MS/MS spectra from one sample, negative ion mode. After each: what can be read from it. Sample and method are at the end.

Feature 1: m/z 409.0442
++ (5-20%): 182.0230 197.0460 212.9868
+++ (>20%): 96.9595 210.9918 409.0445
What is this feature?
C14H17O12S-; most likely C14H18O12S as [M-H]-. No structure assigned. Class: Benzene and substituted derivatives. (p = 0.99). CE 50.
Assigned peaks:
- 96.9595 HO4S-
- 197.0460 C9H9O5-
- 210.9918 C5H7O7S-
- 212.9868 C8H5O5S-
- 409.0445 C14H17O12S- (precursor)

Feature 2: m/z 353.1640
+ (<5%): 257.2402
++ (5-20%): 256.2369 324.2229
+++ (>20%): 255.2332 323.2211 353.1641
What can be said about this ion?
No annotation.

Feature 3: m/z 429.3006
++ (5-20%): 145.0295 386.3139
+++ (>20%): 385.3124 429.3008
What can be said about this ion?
C27H41O4-; most likely C27H42O4 as [M-H]-. No structure assigned. (p = 0.91). CE 50.
Possible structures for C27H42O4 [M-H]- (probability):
- 0.21 CC(C)C(C)C=CC(C)C1CCC2C3=CCC(C(=O)O)C(C)(CC(=O)O)C3CCC21C
- 0.05 CC(CCC(O)C(=C=O)C(=O)O)C1CCC2C3CCC4CCCCC4(C)C3CCC12C
- 0.04 CC=C1C(=O)C2C3CCC(C(C)CCC)C3(C)CCC2C2(C)CCC(O)CC12C(=O)O
- 0.04 3,7-Dioxo-5alpha-cholestan-26-oic acid, CC(CCCC(C)C1CCC2C3C(=O)CC4CC(=O)CCC4(C)C3CCC12C)C(=O)O
- 0.66 none of these
Assigned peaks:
- 145.0295 C9H5O2-
- 385.3124 C26H41O2- (CO2 lost)
- 429.3008 C27H41O4- (precursor)

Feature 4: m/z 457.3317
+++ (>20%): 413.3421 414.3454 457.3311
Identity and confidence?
C29H45O4-; most likely C29H46O4 as [M-H]-. No structure assigned. (p = 0.90). CE 50.
Assigned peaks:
- 413.3421 C28H45O2- (CO2 lost)
- 457.3311 C29H45O4- (precursor)

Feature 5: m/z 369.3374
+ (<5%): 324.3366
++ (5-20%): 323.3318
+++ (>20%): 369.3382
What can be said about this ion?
The ion is C23H45O3-. (p = 1.00). CE 50.
Assigned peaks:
- 323.3318 C22H43O- (CH2O2 lost)
- 369.3382 C23H45O3- (precursor)

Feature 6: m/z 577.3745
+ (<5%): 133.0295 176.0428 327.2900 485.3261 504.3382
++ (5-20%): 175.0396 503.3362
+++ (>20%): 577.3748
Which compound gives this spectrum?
The ion is C33H53O8-. (p = 1.00). CE 50.
Assigned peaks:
- 133.0295 C8H5O2-
- 175.0396 C10H7O3-
- 327.2900 C20H39O3-
- 485.3261 C30H45O5- (C3H8O3 lost)
- 577.3748 C33H53O8- (precursor)

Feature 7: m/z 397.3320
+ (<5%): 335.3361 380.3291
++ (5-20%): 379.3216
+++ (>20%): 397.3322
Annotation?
The ion is C24H45O4-. Class: Fatty Acyls. (p = 1.00). CE 50.
Assigned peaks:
- 379.3216 C24H43O3- (H2O lost)
- 397.3322 C24H45O4- (precursor)

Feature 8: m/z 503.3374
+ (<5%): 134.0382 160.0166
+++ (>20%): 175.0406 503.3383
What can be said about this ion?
The ion is C30H47O6-. (p = 0.95). CE 50.
Assigned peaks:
- 175.0406 C10H7O3-
- 503.3383 C30H47O6- (precursor)

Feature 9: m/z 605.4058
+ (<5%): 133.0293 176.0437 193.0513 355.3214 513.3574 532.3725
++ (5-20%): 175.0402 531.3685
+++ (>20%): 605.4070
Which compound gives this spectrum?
The ion is C35H57O8-. Class: Cinnamic acids and derivatives. (p = 1.00). CE 50.
Assigned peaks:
- 133.0293 C8H5O2-
- 175.0402 C10H7O3-
- 193.0513 C10H9O4-
- 355.3214 C22H43O3-
- 513.3574 C32H49O5- (C3H8O3 lost)
- 531.3685 C32H51O6- (C3H6O2 lost)
- 605.4070 C35H57O8- (precursor)

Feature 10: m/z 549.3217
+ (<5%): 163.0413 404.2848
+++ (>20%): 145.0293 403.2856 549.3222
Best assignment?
The ion is C34H45O6-. (p = 0.97). CE 50.
Assigned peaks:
- 145.0293 C9H5O2-
- 403.2856 C25H39O4-
- 549.3222 C34H45O6- (precursor)

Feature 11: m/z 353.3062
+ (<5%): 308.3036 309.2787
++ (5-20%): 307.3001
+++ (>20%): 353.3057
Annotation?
The ion is C22H41O3-. (p = 0.99). CE 50.
Assigned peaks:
- 307.3001 C21H39O- (CH2O2 lost)
- 353.3057 C22H41O3- (precursor)

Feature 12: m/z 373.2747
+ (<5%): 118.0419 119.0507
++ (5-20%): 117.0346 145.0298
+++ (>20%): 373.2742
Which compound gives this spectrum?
C24H37O3-; most likely C24H38O3 as [M-H]-. No structure assigned. Class: Cinnamic acids and derivatives. (p = 0.91). CE 50.
Possible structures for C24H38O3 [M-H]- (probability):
- 0.15 CCCCCCCCCCCCCCCOC(=O)C=Cc1ccc(O)cc1 (in silico)
- 0.04 3-(4-pentadecoxyphenyl)prop-2-enoic acid, CCCCCCCCCCCCCCCOc1ccc(C=CC(=O)O)cc1
- 0.81 none of these
Assigned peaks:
- 117.0346 C8H5O-
- 118.0419 C8H6O-•
- 119.0507 C8H7O-
- 145.0298 C9H5O2-
- 373.2742 C24H37O3- (precursor)

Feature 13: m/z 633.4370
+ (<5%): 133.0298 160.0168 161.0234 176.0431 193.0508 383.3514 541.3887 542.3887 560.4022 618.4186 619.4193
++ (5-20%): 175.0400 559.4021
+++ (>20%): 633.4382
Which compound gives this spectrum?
The ion is C37H61O8-. Class: Cinnamic acids and derivatives. (p = 1.00). CE 50.
Assigned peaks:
- 133.0298 C8H5O2-
- 175.0400 C10H7O3-
- 193.0508 C10H9O4-
- 541.3887 C34H53O5- (C3H8O3 lost)
- 559.4021 C34H55O6- (C3H6O2 lost)
- 633.4382 C37H61O8- (precursor)

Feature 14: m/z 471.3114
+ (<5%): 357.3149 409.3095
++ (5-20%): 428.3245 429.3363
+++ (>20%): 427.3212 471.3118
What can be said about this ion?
C29H43O5-; most likely C29H44O5 as [M-H]-. No structure assigned. (p = 0.97). CE 50.
Possible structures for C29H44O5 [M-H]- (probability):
- 0.06 Camphoratin B, C=C(CCC(C)C1CCC2C3=C(C(=O)CC21C)C1(C)CCC(O)C(C)C1CC3O)C(C)C(=O)O
- 0.04 CC(CCCC(C(=O)O)C(=O)O)C1CC=C2C3=C(CCC21C)C1(C)CCC(O)C(C)(C)C1CC3
- 0.90 none of these
Assigned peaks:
- 427.3212 C28H43O3- (CO2 lost)
- 471.3118 C29H43O5- (precursor)

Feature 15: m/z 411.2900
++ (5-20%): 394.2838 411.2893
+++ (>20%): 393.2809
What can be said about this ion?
C27H39O3-; most likely C27H40O3 as [M-H]-. No structure assigned. (p = 0.97). CE 50.
Possible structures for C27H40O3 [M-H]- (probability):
- 0.28 Calcipotriol, C=C1C(=CC=C2CCCC3(C)C2CCC3C(C)C=CC(O)C2CC2)CC(O)CC1O
- 0.72 none of these
Assigned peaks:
- 393.2809 C27H37O2- (H2O lost)
- 411.2893 C27H39O3- (precursor)

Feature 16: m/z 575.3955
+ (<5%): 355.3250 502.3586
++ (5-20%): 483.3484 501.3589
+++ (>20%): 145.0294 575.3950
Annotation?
The ion is C34H55O7-. (p = 0.97). CE 50.
Assigned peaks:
- 145.0294 C9H5O2-
- 483.3484 C31H47O4- (C3H8O3 lost)
- 501.3589 C31H49O5- (C3H6O2 lost)
- 575.3950 C34H55O7- (precursor)

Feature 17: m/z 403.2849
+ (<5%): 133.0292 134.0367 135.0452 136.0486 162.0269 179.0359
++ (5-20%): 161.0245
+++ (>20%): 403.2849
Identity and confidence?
C25H39O4-; most likely C25H40O4 as [M-H]-. No structure assigned. (p = 0.97). CE 50.
Possible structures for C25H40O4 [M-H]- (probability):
- 0.50 hexadecyl 3-(3,4-dihydroxyphenyl)prop-2-enoate, CCCCCCCCCCCCCCCCOC(=O)C=Cc1ccc(O)c(O)c1
- 0.50 none of these
Assigned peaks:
- 133.0292 C8H5O2-
- 134.0367 C8H6O2-•
- 135.0452 C8H7O2-
- 161.0245 C9H5O3-
- 179.0359 C9H7O4-
- 403.2849 C25H39O4- (precursor)

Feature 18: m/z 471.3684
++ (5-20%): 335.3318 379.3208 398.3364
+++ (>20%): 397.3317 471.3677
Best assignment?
The ion is C27H51O6-. (p = 1.00). CE 50.
Assigned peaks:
- 335.3318 C23H43O-
- 379.3208 C24H43O3- (C3H8O3 lost)
- 397.3317 C24H45O4- (C3H6O2 lost)
- 471.3677 C27H51O6- (precursor)

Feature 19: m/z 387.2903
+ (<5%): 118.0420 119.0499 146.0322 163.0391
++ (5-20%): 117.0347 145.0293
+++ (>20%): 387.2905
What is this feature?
The ion is C25H39O3-. Class: Cinnamic acids and derivatives. (p = 1.00). CE 50.
Assigned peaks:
- 117.0347 C8H5O-
- 118.0420 C8H6O-•
- 119.0499 C8H7O-
- 145.0293 C9H5O2-
- 387.2905 C25H39O3- (precursor)

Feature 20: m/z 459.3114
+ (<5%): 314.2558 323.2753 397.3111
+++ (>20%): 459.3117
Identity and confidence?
The ion is C28H43O5-. (p = 0.91). CE 50.
Possible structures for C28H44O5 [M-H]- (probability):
- 0.09 C=C1C(=CC=C2CCCC3(C)C2CCC3C(C)C(CC(O)C(C)C)C(=O)O)CC(O)CC1O
- 0.05 C=C1C(=CC=C2CCCC3(C)C2CCC3C(C)C(CCC(C)(C)O)C(=O)O)CC(O)CC1O
- 0.86 none of these
Assigned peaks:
- 323.2753 C24H35-
- 397.3111 C27H41O2- (CH2O3 lost)
- 459.3117 C28H43O5- (precursor)

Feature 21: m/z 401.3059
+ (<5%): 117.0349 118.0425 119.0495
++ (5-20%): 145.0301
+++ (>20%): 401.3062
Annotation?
C26H41O3-; most likely C26H42O3 as [M-H]-. No structure assigned. Class: Cinnamic acids and derivatives. (p = 1.00). CE 50.
Possible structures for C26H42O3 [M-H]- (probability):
- 0.23 CCCCCCCCCCCCCCCCCOC(=O)C=Cc1ccc(O)cc1 (in silico)
- 0.77 none of these
Assigned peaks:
- 117.0349 C8H5O-
- 118.0425 C8H6O-•
- 119.0495 C8H7O-
- 145.0301 C9H5O2-
- 401.3062 C26H41O3- (precursor)
